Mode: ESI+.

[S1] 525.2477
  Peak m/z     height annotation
    81.070       0.09    C6H9+
    95.085       0.15   C7H11+
   123.044       0.12  C7H7O2+
   123.080       0.20  C8H11O+
   167.034       0.24  C8H7O4+
   169.049       0.05  C8H9O4+
   181.049       0.11  C9H9O4+
   193.049       0.16 C10H9O4+
   195.029       0.19  C9H7O5+
   205.122       0.23 C13H17O2+
   217.122       0.08 C14H17O2+
   235.132       1.00 C14H19O3+
   236.136       0.07
   245.117       0.06 C15H17O3+
   273.112       0.09 C16H17O4+
   291.122       0.17 C16H19O5+
   297.184       0.10 C20H25O2+
   315.195       0.27 C20H27O3+
   339.194       0.05 C22H27O3+
   357.205       0.09 C22H29O4+
   507.237       0.10 C30H35O7+ loss of H2O
   525.246       0.15 precursor
Call: The ion is C30H37O8+. Confidence 0.95. Retention time: 5.8 min.

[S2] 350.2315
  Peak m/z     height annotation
    69.070       0.03    C5H9+
    81.070       0.03    C6H9+
    86.096       0.03  C5H12N+
    95.085       0.03   C7H11+
   107.085       0.02   C8H11+
   109.101       0.05   C8H13+
   119.085       0.03   C9H11+
   121.101       0.03
   135.117       0.02  C10H15+
   153.091       0.10 C9H13O2+
   191.107       0.02 C12H15O2+
   248.164       0.02 C15H22NO2+
   248.201       0.03 C16H26NO+
   276.195       0.05 C17H26NO2+ loss of C3H6O2
   294.170       0.06 C16H24NO4+ loss of C4H8
   294.206       0.05 C17H28NO3+ loss of C3H4O
   304.226       0.02
   322.201       0.41 C18H28NO4+ loss of C2H4
   323.204       0.04
   331.225       0.03
   332.222       0.04 C20H30NO3+ loss of H2O
   350.231       1.00 precursor
Call: The ion is C20H32NO4+. Confidence 0.95. Retention time: 5.7 min.

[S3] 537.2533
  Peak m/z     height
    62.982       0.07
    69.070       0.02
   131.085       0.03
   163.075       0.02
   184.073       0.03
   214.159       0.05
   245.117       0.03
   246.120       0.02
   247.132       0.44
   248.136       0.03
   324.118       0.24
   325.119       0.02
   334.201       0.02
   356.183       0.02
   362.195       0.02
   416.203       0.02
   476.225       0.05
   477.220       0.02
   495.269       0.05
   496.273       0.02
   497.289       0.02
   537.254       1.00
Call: Unknown. Retention time: 5.6 min.

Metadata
Organism: Alternaria
Mass spectrometer: Q Exactive
Material: fungal culture extract
Method: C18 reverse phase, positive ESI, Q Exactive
Extract: ethyl acetate
Time: 3 weeks
Study: Chemical and Genetic Fungal Diversity
Repository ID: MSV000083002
